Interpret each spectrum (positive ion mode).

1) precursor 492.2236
330.1697:999[C19H24NO4+ (C6H10O5 lost)] 152.1070:423[C9H14NO+] 137.0597:72[C8H9O2+] 121.0650:198[C8H9O+] 85.0290:47[C4H5O2+]
Call: Ion C25H34NO9+, likely [M+H]+ of C25H33NO9; structure open. Observed at 279 s.
Candidates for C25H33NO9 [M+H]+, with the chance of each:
- COc1cc(CCC(=O)N(C)CCc2ccc(OC3OC(CO)C(O)C(O)C3O)cc2)ccc1O (in silico): 0.10
- not listed: 0.90

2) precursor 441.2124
279.1591:190[C16H23O4+ (C6H10O5 lost)] 261.1483:999[C16H21O3+ (C6H12O6 lost)] 243.1379:401[C16H19O2+ (C6H14O7 lost)] 233.1540:169[C15H21O2+] 215.1436:234[C15H19O+] 175.1481:605[C13H19+] 151.0756:206[C9H11O2+] 127.0391:880[C6H7O3+] 109.0285:174[C6H5O2+] 81.0340:158[C5H5O+]
Call: The ion is C22H33O9+. Observed at 281 s.

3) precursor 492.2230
330.1697:999[C19H24NO4+ (C6H10O5 lost)] 152.1070:483[C9H14NO+] 137.0597:70[C8H9O2+] 121.0650:195[C8H9O+]
Call: Ion C25H34NO9+, likely [M+H]+ of C25H33NO9; structure open. Class: Organooxygen compounds. Observed at 281 s.
Candidates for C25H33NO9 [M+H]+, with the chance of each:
- COc1cc(CCC(=O)N(C)CCc2ccc(OC3OC(CO)C(O)C(O)C3O)cc2)ccc1O (in silico): 0.10
- not listed: 0.90

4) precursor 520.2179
358.1646:429[C20H24NO5+ (C6H10O5 lost)] 182.1175:118[C10H16NO2+] 177.0545:999[C10H9O3+]
Call: Ion C26H34NO10+, likely [M+H]+ of C26H33NO10; structure open. Observed at 284 s.

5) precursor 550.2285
388.1751:180[C21H26NO6+ (C6H10O5 lost)] 212.1280:265[C11H18NO3+] 177.0546:999[C10H9O3+]
Call: Ion C27H36NO11+, likely [M+H]+ of C27H35NO11; structure open. Observed at 286 s.

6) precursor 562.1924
386.1441:183[C17H24NO9+ (C10H8O3 lost)] 314.1384:479[C18H20NO4+] 177.0546:999[C10H9O3+] 145.0285:65[C9H5O2+] 138.0914:44[C8H12NO+] 121.0649:75[C8H9O+]
Call: Ion C27H32NO12+, likely [M+H]+ of C27H31NO12; structure open. Observed at 287 s.

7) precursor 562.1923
386.1443:217[C17H24NO9+ (C10H8O3 lost)] 314.1384:477[C18H20NO4+] 177.0546:999[C10H9O3+] 145.0286:54[C9H5O2+] 121.0648:60[C8H9O+]
Call: The ion is C27H32NO12+. Observed at 288 s.

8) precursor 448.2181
251.1276:235[C14H19O4+ (C6H15NO6 lost)] 233.1170:999[C14H17O3+] 215.1069:377[C14H15O2+] 205.1222:248[C13H17O2+] 191.1062:435[C12H15O2+] 187.1112:140[C13H15O+] 173.0964:303[C12H13O+] 163.1118:679[C11H15O+] 143.0701:304[C7H11O3+] 125.0602:256[C7H9O2+]
Call: Ion C20H34NO10+, likely [M+NH4]+ of C20H30O10; structure open. Observed at 288 s.
Candidates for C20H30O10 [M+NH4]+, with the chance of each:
- CC(C=CC(=O)O)=CC=CCC(OC1OC(CO)C(O)C(O)C1O)C(C)CC(=O)O: 0.41
- not listed: 0.59

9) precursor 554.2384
554.2336:306[C30H36NO9+ (precursor)] 536.2279:106[C30H34NO8+ (H2O lost)] 506.2177:168[C29H32NO7+ (CH4O2 lost)] 328.1537:300[C19H22NO4+] 326.1383:458[C19H20NO4+] 201.0544:467[C12H9O3+] 177.0546:999[C10H9O3+] 150.0912:110[C9H12NO+] 148.0756:126[C9H10NO+] 121.0649:146[C8H9O+]
Call: The ion is C30H36NO9+. Observed at 288 s.

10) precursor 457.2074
209.1535:161[C13H21O2+] 191.1428:863[C13H19O+] 173.1325:999[C13H17+] 165.0907:209[C10H13O2+] 151.0757:144[C9H11O2+] 133.1010:519[C10H13+] 131.0859:129[C10H11+] 127.0391:173[C6H7O3+] 97.0653:132[C6H9O+] 85.0290:139[C4H5O2+]
Call: The ion is C22H33O10+. Observed at 291 s.

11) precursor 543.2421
543.2405:999[C24H40NaO12+ (precursor)] 499.2513:388[C23H40NaO10+ (CO2 lost)] 457.2417:97[C21H38NaO9+ (C3H2O3 lost)] 366.7658:30 295.1882:151[C15H28NaO4+] 289.0529:92[C9H14NaO9+] 279.1928:255[C15H28NaO3+] 277.1772:342[C15H26NaO3+] 198.1643:32 62.0342:27
Call: Ion C24H40NaO12+, likely [M+Na]+ of C24H40O12; structure open. Observed at 291 s.

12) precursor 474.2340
191.1430:165[C13H19O+] 173.1325:999[C13H17+] 158.1089:41 147.1168:165[C11H15+] 145.1012:46[C11H13+] 131.0857:89[C10H11+] 119.0856:45[C9H11+]
Call: Ion C22H36NO10+, likely [M+NH4]+ of C22H32O10; structure open. Observed at 297 s.

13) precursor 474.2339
191.1427:174[C13H19O+] 173.1324:999[C13H17+] 165.0911:47[C10H13O2+] 147.1164:148[C11H15+] 131.0857:75[C10H11+] 127.0392:41[C6H7O3+]
Call: Ion C22H36NO10+, likely [M+NH4]+ of C22H32O10; structure open. Observed at 299 s.

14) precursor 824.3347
417.1541:170[C22H25O8+] 385.1277:75[C21H21O7+] 263.0910:151[C14H15O5+] 209.0808:999[C11H13O4+] 191.0701:495[C11H11O3+] 181.0857:152[C10H13O3+] 181.0498:236[C9H9O4+] 177.0547:150[C10H9O3+] 167.0703:138[C9H11O3+] 149.0600:111[C9H9O2+]
Call: Ion C39H54NO18+, likely [M+NH4]+ of C39H50O18; structure open. Observed at 300 s.
Candidates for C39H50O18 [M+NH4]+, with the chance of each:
- COc1cc(C2OCC3C(c4cc(OC)c(OC(CO)C(O)c5cc(OC)c(OC6OC(CO)C(O)C(O)C6O)c(OC)c5)c(OC)c4)OCC23)cc(OC)c1O: 0.09
- COc1cc(C(O)C(CO)Oc2c(OC)cc(C3OCC4C(c5cc(OC)c(OC6OC(CO)C(O)C(O)C6O)c(OC)c5)OCC34)cc2OC)cc(OC)c1O: 0.07
- not listed: 0.84

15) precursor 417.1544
417.1539:345[C22H25O8+ (precursor)] 387.1433:189[C21H23O7+ (CH2O lost)] 235.0965:83[C13H15O4+ (C9H10O4 lost)] 233.0806:177[C13H13O4+ (C9H12O4 lost)] 205.0858:47[C12H13O3+] 191.0703:447[C11H11O3+] 181.0495:759[C9H9O4+] 173.0597:146[C11H9O2+] 167.0703:999[C9H11O3+] 107.0492:46[C7H7O+]
Call: The ion is C22H25O8+. Observed at 300 s.

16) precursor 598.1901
598.1907:865[C28H33NNaO12+ (precursor)] 554.1989:999[C27H33NNaO10+ (CO2 lost)] 512.1885:434[C25H31NNaO9+ (C3H2O3 lost)] 378.1499:151[C26H20NO2+] 350.1371:486[C19H21NNaO4+] 299.8332:47 182.7892:43 170.9306:45 104.8594:47
Call: Ion C28H33NNaO12+, likely [M+Na]+ of C28H33NO12; structure open. Observed at 303 s.

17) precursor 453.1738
453.1721:999[C20H30NaO10+ (precursor)] 409.1833:142[C19H30NaO8+ (CO2 lost)] 336.6793:13 291.1202:297[C14H20NaO5+ (C6H10O5 lost)] 273.1099:19[C14H18NaO4+ (C6H12O6 lost)] 247.1306:42[C13H20NaO3+] 229.1193:26[C13H18NaO2+] 203.0526:168[C6H12NaO6+]
Call: Ion C20H30NaO10+, likely [M+Na]+ of C20H30O10; structure open. Observed at 303 s.

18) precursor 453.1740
453.1716:999[C20H30NaO10+ (precursor)] 409.1847:103[C19H30NaO8+ (CO2 lost)] 336.6821:21 291.1201:290[C14H20NaO5+ (C6H10O5 lost)] 273.1092:19[C14H18NaO4+ (C6H12O6 lost)] 247.1302:47[C13H20NaO3+] 229.1198:22[C13H18NaO2+] 203.0525:154[C6H12NaO6+]
Call: Ion C20H30NaO10+, likely [M+Na]+ of C20H30O10; structure open. Observed at 304 s.

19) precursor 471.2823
356.2191:56[C17H30N3O5+ (C5H9NO2 lost)] 328.2243:64 243.1341:280[C11H19N2O4+] 225.1234:378[C11H17N2O3+] 116.0710:54[C5H10NO2+] 86.0970:999[C5H12N+]
Call: Ion C22H39N4O7+, likely [M+H]+ of C22H38N4O7; structure open. Observed at 305 s.

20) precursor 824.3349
417.1544:352[C22H25O8+] 399.1431:59[C22H23O7+] 263.0914:298[C14H15O5+] 209.0807:999[C11H13O4+] 191.0702:301[C11H11O3+] 181.0855:162[C10H13O3+] 181.0495:426[C9H9O4+] 177.0543:148[C10H9O3+] 167.0701:147[C9H11O3+] 149.0595:111[C9H9O2+]
Call: Ion C39H54NO18+, likely [M+NH4]+ of C39H50O18; structure open. Class: Lignan glycosides. Observed at 305 s.
Candidates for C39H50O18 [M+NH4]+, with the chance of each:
- COc1cc(C2OCC3C(c4cc(OC)c(OC(CO)C(O)c5cc(OC)c(OC6OC(CO)C(O)C(O)C6O)c(OC)c5)c(OC)c4)OCC23)cc(OC)c1O: 0.09
- COc1cc(C(O)C(CO)Oc2c(OC)cc(C3OCC4C(c5cc(OC)c(OC6OC(CO)C(O)C(O)C6O)c(OC)c5)OCC34)cc2OC)cc(OC)c1O: 0.07
- not listed: 0.84

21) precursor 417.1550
417.1544:279[C22H25O8+ (precursor)] 387.1440:146[C21H23O7+ (CH2O lost)] 235.0962:119[C13H15O4+ (C9H10O4 lost)] 233.0804:165[C13H13O4+ (C9H12O4 lost)] 195.0648:86[C10H11O4+] 191.0700:372[C11H11O3+] 181.0495:893[C9H9O4+] 173.0597:111[C11H9O2+] 167.0704:999[C9H11O3+] 107.0494:55[C7H7O+]
Call: The ion is C22H25O8+. Observed at 305 s.

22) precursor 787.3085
650.2205:492 622.2275:368[C33H36NO11+ (C9H11NO2 lost)] 488.1698:694[C28H26NO7+] 460.1756:999[C27H26NO6+] 364.1183:222[C21H18NO5+] 336.6804:110 323.0913:361[C19H15O5+] 297.1122:286[C18H17O4+] 201.0546:773[C12H9O3+] 121.0649:264[C8H9O+]
Call: Ion C42H47N2O13+, likely [M+H]+ of C42H46N2O13; structure open. Observed at 306 s.

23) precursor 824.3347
417.1541:318[C22H25O8+] 263.0912:383[C14H15O5+] 235.0959:62[C13H15O4+] 209.0809:999[C11H13O4+] 191.0701:249[C11H11O3+] 181.0860:150[C10H13O3+] 181.0496:428[C9H9O4+] 177.0545:104[C10H9O3+] 167.0700:167[C9H11O3+] 149.0600:97[C9H9O2+]
Call: Ion C39H54NO18+, likely [M+NH4]+ of C39H50O18; structure open. Class: Lignan glycosides. Observed at 306 s.
Candidates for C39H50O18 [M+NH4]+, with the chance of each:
- COc1cc(C2OCC3C(c4cc(OC)c(OC(CO)C(O)c5cc(OC)c(OC6OC(CO)C(O)C(O)C6O)c(OC)c5)c(OC)c4)OCC23)cc(OC)c1O: 0.09
- COc1cc(C(O)C(CO)Oc2c(OC)cc(C3OCC4C(c5cc(OC)c(OC6OC(CO)C(O)C(O)C6O)c(OC)c5)OCC34)cc2OC)cc(OC)c1O: 0.07
- not listed: 0.84

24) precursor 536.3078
211.1691:458[C13H23O2+] 193.1587:999[C13H21O+] 147.0651:157[C6H11O4+] 129.0547:341[C6H9O3+] 123.1171:250[C9H15+] 121.1013:141[C9H13+] 111.0444:58[C6H7O2+] 85.0289:518[C4H5O2+] 71.0498:396[C4H7O+]
Call: Ion C25H46NO11+, likely [M+NH4]+ of C25H42O11; structure open. Observed at 306 s.

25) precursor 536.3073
211.1691:387[C13H23O2+] 193.1588:999[C13H21O+] 147.0661:157[C6H11O4+] 129.0549:295[C6H9O3+] 123.1171:270[C9H15+] 121.1019:117[C9H13+] 111.0446:77[C6H7O2+] 85.0289:485[C4H5O2+] 83.0502:59 71.0498:394[C4H7O+]
Call: Ion C25H46NO11+, likely [M+NH4]+ of C25H42O11; structure open. Observed at 308 s.

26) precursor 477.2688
477.2683:999[C22H38N4NaO6+ (precursor)] 459.2584:13[C22H36N4NaO5+ (H2O lost)] 449.2697:9 380.2153:209[C17H31N3NaO5+ (C5H7NO lost)] 362.2058:25[C17H29N3NaO4+ (C5H9NO2 lost)] 334.2098:126[C16H29N3NaO3+ (C6H9NO3 lost)] 267.1318:66[C11H20N2NaO4+] 249.1215:13[C11H18N2NaO3+] 221.1261:18[C10H18N2NaO2+] 151.0756:9[C9H11O2+]
Call: Ion C22H38N4NaO6+, likely [M+Na]+ of C22H38N4O6; structure open. Observed at 311 s.

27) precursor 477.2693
477.2681:999[C22H38N4NaO6+ (precursor)] 380.2153:188[C17H31N3NaO5+ (C5H7NO lost)] 362.2050:25[C17H29N3NaO4+ (C5H9NO2 lost)] 334.2098:108[C16H29N3NaO3+ (C6H9NO3 lost)] 267.1313:58[C11H20N2NaO4+] 251.1357:8[C8H19N4O5+] 249.1224:8 221.1265:9[C10H18N2NaO2+]
Call: Ion C22H38N4NaO6+, likely [M+Na]+ of C22H38N4O6; structure open. Observed at 312 s.

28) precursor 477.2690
477.2683:999[C22H38N4NaO6+ (precursor)] 433.2759:9 380.2152:161[C17H31N3NaO5+ (C5H7NO lost)] 362.2043:28[C17H29N3NaO4+ (C5H9NO2 lost)] 334.2097:112[C16H29N3NaO3+ (C6H9NO3 lost)] 267.1315:43[C11H20N2NaO4+] 266.1505:10[C13H20N3O3+] 251.1369:13[C11H20N2NaO3+] 249.1214:10[C11H18N2NaO3+] 167.0710:7[C9H11O3+]
Call: Ion C22H38N4NaO6+, likely [M+Na]+ of C22H38N4O6; structure open. Observed at 313 s.

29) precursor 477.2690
477.2683:999[C22H38N4NaO6+ (precursor)] 380.2153:184[C17H31N3NaO5+ (C5H7NO lost)] 336.7101:29 336.6746:21 334.2089:118[C16H29N3NaO3+ (C6H9NO3 lost)] 287.1815:17 267.1310:46 216.1996:17 56.0053:13
Call: Ion C22H38N4NaO6+, likely [M+Na]+ of C22H38N4O6; structure open. Observed at 314 s.

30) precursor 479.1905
479.1884:999[C22H32NaO10+ (precursor)] 435.1990:515[C21H32NaO8+ (CO2 lost)] 435.1412:33 393.1888:139[C19H30NaO7+ (C3H2O3 lost)] 336.7531:26 231.1360:69[C13H20NaO2+] 199.2306:23
Call: Ion C22H32NaO10+, likely [M+Na]+ of C22H32O10; structure open. Observed at 316 s.
Candidates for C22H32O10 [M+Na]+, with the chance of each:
- CC1=CC(=O)CC(C)(C)C1C=CC(C)OC1OC(COC(=O)CC(=O)O)C(O)C(O)C1O (in silico): 0.16
- not listed: 0.84

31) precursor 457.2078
209.1535:999[C13H21O2+] 191.1429:914[C13H19O+] 173.1325:147[C13H17+] 153.0910:88[C9H13O2+] 135.0805:60[C9H11O+] 127.0392:82[C6H7O3+] 125.0963:119[C8H13O+] 105.0187:71[C3H5O4+] 85.0289:91[C4H5O2+] 69.0342:200[C4H5O+]
Call: Ion C22H33O10+, likely [M+H]+ of C22H32O10; structure open. Observed at 317 s.
Candidates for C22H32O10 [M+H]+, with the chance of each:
- CC1=CC(=O)CC(C)(C)C1C=CC(C)OC1OC(COC(=O)CC(=O)O)C(O)C(O)C1O (in silico): 0.14
- not listed: 0.86

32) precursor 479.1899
479.1891:999[C22H32NaO10+ (precursor)] 435.1987:542[C21H32NaO8+ (CO2 lost)] 393.1883:126[C19H30NaO7+ (C3H2O3 lost)] 231.1353:50[C13H20NaO2+]
Call: Ion C22H32NaO10+, likely [M+Na]+ of C22H32O10; structure open. Observed at 317 s.
Candidates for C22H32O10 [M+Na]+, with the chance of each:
- CC1=CC(=O)CC(C)(C)C1C=CC(C)OC1OC(COC(=O)CC(=O)O)C(O)C(O)C1O (in silico): 0.16
- not listed: 0.84

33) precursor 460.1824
231.0503:131[C9H11O7+] 195.1016:999[C11H15O3+] 163.0751:185[C10H11O2+] 159.0285:194[C6H7O5+] 145.0496:270[C6H9O4+] 127.0391:518[C6H7O3+] 109.0287:140[C6H5O2+] 105.0185:254[C3H5O4+] 97.0288:133[C5H5O2+] 85.0289:453[C4H5O2+]
Call: Ion C20H30NO11+, likely [M+NH4]+ of C20H26O11; structure open. Observed at 324 s.
Candidates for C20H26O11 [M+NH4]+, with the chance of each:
- C=CCc1cc(OC)c(OC2OC(COC(=O)CC(=O)O)C(O)C(O)C2O)c(OC)c1 (in silico): 0.11
- not listed: 0.89

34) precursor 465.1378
465.1364:999[C20H26NaO11+ (precursor)] 421.1465:671[C19H26NaO9+ (CO2 lost)] 379.1347:100 336.7546:84 336.7165:66 271.0428:48[C9H12NaO8+ (C11H14O3 lost)] 217.0834:161[C11H14NaO3+] 216.0749:63
Call: Ion C20H26NaO11+, likely [M+Na]+ of C20H26O11; structure open. Observed at 324 s.
Candidates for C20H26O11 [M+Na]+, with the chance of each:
- CC=Cc1cc(OC)c(OC2OC(COC(=O)CC(=O)O)C(O)C(O)C2O)c(OC)c1 (in silico): 0.18
- not listed: 0.82

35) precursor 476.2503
211.1692:374[C13H23O2+] 193.1586:999[C13H21O+] 159.0288:59[C6H7O5+] 145.0497:87[C6H9O4+] 127.0390:188[C6H7O3+] 123.1169:237[C9H15+] 121.1016:133[C9H13+] 105.0185:115[C3H5O4+] 85.0289:109[C4H5O2+] 71.0498:163[C4H7O+]
Call: Ion C22H38NO10+, likely [M+NH4]+ of C22H34O10; structure open. Observed at 347 s.
Candidates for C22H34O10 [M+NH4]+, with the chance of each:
- CC1=CC(=O)CC(C)(C)C1CCC(C)OC1OC(COC(=O)CC(=O)O)C(O)C(O)C1O: 0.30
- not listed: 0.70

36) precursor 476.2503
231.0504:55[C9H11O7+] 211.1694:290[C13H23O2+] 193.1587:999[C13H21O+] 145.0503:83[C6H9O4+] 127.0390:149[C6H7O3+] 123.1170:196[C9H15+] 121.1010:121[C9H13+] 105.0189:112[C3H5O4+] 85.0288:91[C4H5O2+] 71.0498:132[C4H7O+]
Call: Ion C22H38NO10+, likely [M+NH4]+ of C22H34O10; structure open. Observed at 347 s.
Candidates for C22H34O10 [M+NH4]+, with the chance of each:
- CC1=CC(=O)CC(C)(C)C1CCC(C)OC1OC(COC(=O)CC(=O)O)C(O)C(O)C1O: 0.30
- not listed: 0.70

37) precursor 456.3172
131.0704:999[C6H11O3+] 117.0913:74[C6H13O2+] 103.0757:111[C5H11O2+] 59.0499:389[C3H7O+]
Call: Ion C21H46NO9+, likely [M+NH4]+ of C21H42O9; structure open. Class: Organooxygen compounds. Observed at 376 s.
Candidates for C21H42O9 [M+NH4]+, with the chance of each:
- CC(O)COC(C)COC(C)COC(C)COC(C)COC(C)COC(C)C(=O)O (in silico): 0.15
- CC(O)COC(C)COC(C)COC(C)COC(C)COC(C)COCCC(=O)O: 0.05
- not listed: 0.80

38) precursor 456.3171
336.8087:54 189.1123:72[C9H17O4+] 131.0704:999[C6H11O3+] 117.0912:69[C6H13O2+] 103.0757:105[C5H11O2+] 59.0499:405[C3H7O+]
Call: Ion C21H46NO9+, likely [M+NH4]+ of C21H42O9; structure open. Observed at 377 s.
Candidates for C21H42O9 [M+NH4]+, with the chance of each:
- CC(O)COC(C)COC(C)COC(C)COC(C)COC(C)COC(C)C(=O)O (in silico): 0.15
- CC(O)COC(C)COC(C)COC(C)COC(C)COC(C)COCCC(=O)O: 0.05
- not listed: 0.80

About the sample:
Organism or sample type: Epiphyllum oxypetalum
Instrument: Orbitrap Fusion
Sample: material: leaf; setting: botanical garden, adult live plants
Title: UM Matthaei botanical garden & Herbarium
